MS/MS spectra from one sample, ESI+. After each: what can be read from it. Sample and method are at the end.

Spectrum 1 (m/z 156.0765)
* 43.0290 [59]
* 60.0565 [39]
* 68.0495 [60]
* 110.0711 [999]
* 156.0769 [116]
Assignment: The ion is C6H10N3O2+. Confidence 1.00. Retention 402 s. CE 50.
Annotated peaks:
156.0769 C6H10N3O2+ (precursor)
110.0711 C5H8N3+ (loss of CH2O2)
68.0495 C4H6N+ (loss of C2H4N2O2)

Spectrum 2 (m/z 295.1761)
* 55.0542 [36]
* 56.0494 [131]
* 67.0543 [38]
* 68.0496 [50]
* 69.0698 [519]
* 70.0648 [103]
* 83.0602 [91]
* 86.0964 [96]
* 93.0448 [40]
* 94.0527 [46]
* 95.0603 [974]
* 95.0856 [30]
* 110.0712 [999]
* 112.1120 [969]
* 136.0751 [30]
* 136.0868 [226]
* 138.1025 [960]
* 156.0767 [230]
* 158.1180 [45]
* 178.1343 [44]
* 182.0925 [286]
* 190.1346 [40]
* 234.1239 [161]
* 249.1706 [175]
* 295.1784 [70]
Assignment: Likely formula C14H22N4O3 ([M+H]+, ion C14H23N4O3+). Likely class: Carboxylic acids and derivatives. Confidence 0.80. Retention 402 s. CE 50.
Annotated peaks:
295.1784 C14H23N4O3+ (precursor)
249.1706 C13H21N4O+ (loss of CH2O2)
234.1239 C12H16N3O2+ (loss of C2H7NO)
182.0925 C8H12N3O2+
178.1343 C10H16N3+
158.1180 C8H16NO2+
156.0767 C6H10N3O2+
138.1025 C7H12N3+
136.0868 C7H10N3+
112.1120 C7H14N+
110.0712 C5H8N3+
95.0603 C5H7N2+
86.0964 C5H12N+
83.0602 C4H7N2+
70.0648 C4H8N+
69.0698 C5H9+
68.0496 C4H6N+
56.0494 C3H6N+

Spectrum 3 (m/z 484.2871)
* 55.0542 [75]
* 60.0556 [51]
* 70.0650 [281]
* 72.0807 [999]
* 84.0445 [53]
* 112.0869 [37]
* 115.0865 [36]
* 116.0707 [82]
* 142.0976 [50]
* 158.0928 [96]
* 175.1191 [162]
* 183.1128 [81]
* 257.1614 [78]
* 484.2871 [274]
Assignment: The ion is C21H38N7O6+. Confidence 0.93. Retention 402 s. CE 50.
Annotated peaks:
484.2871 C21H38N7O6+ (precursor)
257.1614 C11H21N4O3+
183.1128 C9H15N2O2+
175.1191 C6H15N4O2+
158.0928 C6H12N3O2+
142.0976 C6H12N3O+
116.0707 C5H10NO2+
84.0445 C4H6NO+
72.0807 C4H10N+
70.0650 C4H8N+
55.0542 C4H7+

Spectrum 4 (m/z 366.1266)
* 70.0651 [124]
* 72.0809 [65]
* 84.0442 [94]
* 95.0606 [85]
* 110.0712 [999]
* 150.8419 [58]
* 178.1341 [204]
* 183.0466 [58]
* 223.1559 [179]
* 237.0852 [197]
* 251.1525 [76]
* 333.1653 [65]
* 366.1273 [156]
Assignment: Likely formula C14H21N3O7 ([M+Na]+, ion C14H21N3NaO7+). Another ion of the same compound would help confirm this. Confidence 0.92. Retention 405 s. CE 50.
Annotated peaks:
366.1273 C14H21N3NaO7+ (precursor)
237.0852 C9H14N2NaO4+
223.1559 C13H21NO2+•
178.1341 C10H16N3+
110.0712 C5H8N3+
95.0606 C5H7N2+
84.0442 C4H6NO+
72.0809 C4H10N+
70.0651 C4H8N+

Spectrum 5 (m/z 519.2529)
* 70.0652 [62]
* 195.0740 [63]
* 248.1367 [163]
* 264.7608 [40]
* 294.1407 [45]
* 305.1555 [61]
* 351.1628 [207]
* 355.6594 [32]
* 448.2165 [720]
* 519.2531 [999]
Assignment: Likely formula C22H36N6O7 ([M+Na]+, ion C22H36N6NaO7+). Likely class: Polypeptides. Confidence 0.98. Retention 406 s. CE 50.
Annotated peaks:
519.2531 C22H36N6NaO7+ (precursor)
448.2165 C19H31N5NaO6+ (loss of C3H5NO)
294.1407 C9H20N5O6+
248.1367 C11H19N3NaO2+
195.0740 C7H12N2NaO3+
70.0652 C4H8N+
Structure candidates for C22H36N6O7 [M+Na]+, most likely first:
CC(NC(=O)C1CCCN1C(=O)CNC(=O)C(NC(=O)C1CCCN1C(=O)CN)C(C)C)C(=O)O (38%)
other (62%)

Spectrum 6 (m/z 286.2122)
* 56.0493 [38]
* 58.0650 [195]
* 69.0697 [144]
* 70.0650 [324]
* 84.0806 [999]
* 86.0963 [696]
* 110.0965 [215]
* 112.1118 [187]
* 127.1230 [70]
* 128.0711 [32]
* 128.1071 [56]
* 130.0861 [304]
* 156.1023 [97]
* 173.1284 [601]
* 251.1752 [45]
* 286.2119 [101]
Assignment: Tentative composition C14H28N3O3+. Confidence 0.82. Retention 411 s. CE 50.
Annotated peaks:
286.2119 C14H28N3O3+ (precursor)
251.1752 C14H23N2O2+ (loss of H2O + NH3)
173.1284 C8H17N2O2+
156.1023 C8H14NO2+
130.0861 C6H12NO2+
128.1071 C7H14NO+
127.1230 C7H15N2+
112.1118 C7H14N+
110.0965 C7H12N+
86.0963 C5H12N+
84.0806 C5H10N+
70.0650 C4H8N+
69.0697 C5H9+
58.0650 C3H8N+

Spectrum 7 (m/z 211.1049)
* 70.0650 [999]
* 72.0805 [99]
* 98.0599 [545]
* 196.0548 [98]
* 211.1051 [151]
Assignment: The ion is C8H16N2NaO3+. Another ion of the same compound would help confirm this. Confidence 0.91. Retention 412 s. CE 50.
Annotated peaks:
211.1051 C8H16N2NaO3+ (precursor)
98.0599 C5H8NO+
72.0805 C4H10N+
70.0650 C4H8N+

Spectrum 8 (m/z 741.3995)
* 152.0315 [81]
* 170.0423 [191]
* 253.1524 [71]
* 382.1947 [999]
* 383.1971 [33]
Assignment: The ion is C32H58N6NaO12+. Confidence 0.99. Retention 412 s. CE 50.
Annotated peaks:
382.1947 C16H29N3NaO6+
253.1524 C11H22N2NaO3+
170.0423 C5H9NNaO4+
152.0315 C5H7NNaO3+

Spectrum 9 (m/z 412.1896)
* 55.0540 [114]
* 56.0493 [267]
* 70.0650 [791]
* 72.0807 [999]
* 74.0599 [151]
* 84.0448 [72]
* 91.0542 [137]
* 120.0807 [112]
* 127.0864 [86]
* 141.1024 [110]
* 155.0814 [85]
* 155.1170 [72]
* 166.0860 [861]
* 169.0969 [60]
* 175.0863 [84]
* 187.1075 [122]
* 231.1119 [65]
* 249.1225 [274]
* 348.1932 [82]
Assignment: Likely formula C19H29N3O5S ([M+H]+, ion C19H30N3O5S+). Confidence 0.96. Retention 413 s. CE 50.
Annotated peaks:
249.1225 C13H17N2O3+
231.1119 C13H15N2O2+
187.1075 C8H15N2O3+
175.0863 C10H11N2O+
169.0969 C8H13N2O2+
166.0860 C9H12NO2+
155.1170 C8H15N2O+
155.0814 C7H11N2O2+
141.1024 C7H13N2O+
127.0864 C6H11N2O+
120.0807 C8H10N+
91.0542 C7H7+
84.0448 C4H6NO+
74.0599 C3H8NO+
72.0807 C4H10N+
70.0650 C4H8N+
56.0493 C3H6N+
55.0540 C4H7+

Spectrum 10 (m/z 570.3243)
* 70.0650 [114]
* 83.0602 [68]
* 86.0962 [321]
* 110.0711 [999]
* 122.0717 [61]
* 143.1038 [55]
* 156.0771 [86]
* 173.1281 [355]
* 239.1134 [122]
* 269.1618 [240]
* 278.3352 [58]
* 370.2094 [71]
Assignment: Likely formula C25H43N7O8 ([M+H]+, ion C25H44N7O8+). Confidence 0.97. Retention 413 s. CE 50.
Annotated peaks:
269.1618 C14H23NO4+•
239.1134 C10H15N4O3+
173.1281 C8H17N2O2+
156.0771 C6H10N3O2+
122.0717 C6H8N3+
110.0711 C5H8N3+
86.0962 C5H12N+
83.0602 C4H7N2+
70.0650 C4H8N+

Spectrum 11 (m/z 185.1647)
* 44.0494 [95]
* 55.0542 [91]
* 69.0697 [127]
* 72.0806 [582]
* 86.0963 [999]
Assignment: The ion is C10H21N2O+. Confidence 1.00. Retention 413 s. CE 50.
Annotated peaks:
86.0963 C5H12N+ (loss of C5H9NO)
72.0806 C4H10N+
69.0697 C5H9+
55.0542 C4H7+
44.0494 C2H6N+

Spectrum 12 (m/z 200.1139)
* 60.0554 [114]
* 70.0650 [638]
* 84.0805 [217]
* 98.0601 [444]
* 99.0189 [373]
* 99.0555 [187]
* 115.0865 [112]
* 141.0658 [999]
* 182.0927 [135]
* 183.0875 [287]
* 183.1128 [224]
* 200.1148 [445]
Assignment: Likely formula C7H13N5O2 ([M+H]+, ion C7H14N5O2+). Confidence 0.88. Retention 414 s. CE 50.
Annotated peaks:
200.1148 C7H14N5O2+ (precursor)
183.0875 C7H11N4O2+ (loss of NH3)
141.0658 C6H9N2O2+ (loss of CH5N3)
115.0865 C5H11N2O+ (loss of C2H3N3O)
99.0555 C4H7N2O+
99.0189 C3H3N2O2+
98.0601 C5H8NO+
84.0805 C5H10N+
70.0650 C4H8N+
Structure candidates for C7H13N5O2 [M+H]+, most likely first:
2-[3-(2,5-dioxoimidazolidin-4-yl)propyl]guanidine, NC(N)=NCCCC1NC(=O)NC1=O (19%)
2-[(1S)-1-(2,5-dioxoimidazolidin-4-yl)propyl]guanidine, CCC(N=C(N)N)C1NC(=O)NC1=O (7%)
other (74%)

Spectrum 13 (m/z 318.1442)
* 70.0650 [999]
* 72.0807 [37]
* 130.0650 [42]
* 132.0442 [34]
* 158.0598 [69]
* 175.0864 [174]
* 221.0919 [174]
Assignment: The ion is C16H20N3O4+. Confidence 0.99. Retention 415 s. CE 50.
Annotated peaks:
221.0919 C11H13N2O3+ (loss of C5H7NO)
175.0864 C10H11N2O+
158.0598 C10H8NO+
130.0650 C9H8N+
70.0650 C4H8N+

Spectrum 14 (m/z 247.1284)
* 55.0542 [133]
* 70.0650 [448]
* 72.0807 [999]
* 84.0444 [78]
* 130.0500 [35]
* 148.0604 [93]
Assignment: Likely formula C10H18N2O5 ([M+H]+, ion C10H19N2O5+). Confidence 0.93. Retention 415 s. CE 50.
Annotated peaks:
148.0604 C5H10NO4+ (loss of C5H9NO)
84.0444 C4H6NO+
72.0807 C4H10N+
70.0650 C4H8N+
55.0542 C4H7+
Structure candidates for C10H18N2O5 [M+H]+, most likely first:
gamma-glutamylvaline, CC(C)C(NC(=O)CCC(N)C(=O)O)C(=O)O (27%)
H-glu-val-oh, CC(C)C(NC(=O)C(N)CCC(=O)O)C(=O)O (6%)
2-amino-5-[[(1S)-1-carboxybutyl]amino]-5-oxopentanoic acid, CCCC(NC(=O)CCC(N)C(=O)O)C(=O)O (5%)
other (62%)

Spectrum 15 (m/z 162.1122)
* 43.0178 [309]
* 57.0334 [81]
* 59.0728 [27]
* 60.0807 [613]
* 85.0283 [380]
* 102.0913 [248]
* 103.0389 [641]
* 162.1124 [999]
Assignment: The ion is C7H16NO3+. Confidence 1.00. Retention 418 s. CE 50.
Annotated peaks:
162.1124 C7H16NO3+ (precursor)
103.0389 C4H7O3+ (loss of C3H9N)
102.0913 C5H12NO+ (loss of C2H4O2)
85.0283 C4H5O2+ (loss of C3H11NO)
60.0807 C3H10N+
57.0334 C3H5O+
43.0178 C2H3O+

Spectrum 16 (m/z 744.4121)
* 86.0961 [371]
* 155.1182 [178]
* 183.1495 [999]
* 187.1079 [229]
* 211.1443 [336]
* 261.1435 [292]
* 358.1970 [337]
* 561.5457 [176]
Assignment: Unassigned. Retention 418 s. CE 50.

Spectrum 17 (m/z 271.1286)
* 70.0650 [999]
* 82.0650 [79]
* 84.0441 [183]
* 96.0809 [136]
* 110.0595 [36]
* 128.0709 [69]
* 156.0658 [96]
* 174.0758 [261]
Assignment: Likely formula C12H18N2O5 ([M+H]+, ion C12H19N2O5+). Likely class: Carboxylic acids and derivatives. Confidence 0.78. Retention 418 s. CE 50.
Annotated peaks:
174.0758 C7H12NO4+ (loss of C5H7NO)
156.0658 C7H10NO3+
128.0709 C6H10NO2+
96.0809 C6H10N+
84.0441 C4H6NO+
82.0650 C5H8N+
70.0650 C4H8N+

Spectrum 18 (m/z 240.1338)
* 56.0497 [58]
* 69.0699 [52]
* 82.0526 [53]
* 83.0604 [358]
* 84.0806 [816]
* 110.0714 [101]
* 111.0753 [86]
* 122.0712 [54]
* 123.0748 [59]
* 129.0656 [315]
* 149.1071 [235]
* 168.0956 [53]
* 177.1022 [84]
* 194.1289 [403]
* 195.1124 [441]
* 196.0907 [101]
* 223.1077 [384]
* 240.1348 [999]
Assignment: The ion is C11H18N3O3+. Confidence 0.99. Retention 418 s. CE 50.
Annotated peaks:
240.1348 C11H18N3O3+ (precursor)
223.1077 C11H15N2O3+ (loss of NH3)
195.1124 C10H15N2O2+ (loss of CH3NO)
194.1289 C10H16N3O+ (loss of CH2O2)
177.1022 C10H13N2O+ (loss of CH5NO2)
149.1071 C9H13N2+ (loss of C2H5NO3)
129.0656 C5H9N2O2+
122.0712 C6H8N3+
110.0714 C5H8N3+
84.0806 C5H10N+
83.0604 C4H7N2+
69.0699 C5H9+
56.0497 C3H6N+

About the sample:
Sample origin: Escherichia coli
Mass spectrometer: Thermo Orbitrap Exploris 240
Sample: time: 0 h; material: culture supernatant; treatment: untreated growth control; strain: clinical isolate
Dataset: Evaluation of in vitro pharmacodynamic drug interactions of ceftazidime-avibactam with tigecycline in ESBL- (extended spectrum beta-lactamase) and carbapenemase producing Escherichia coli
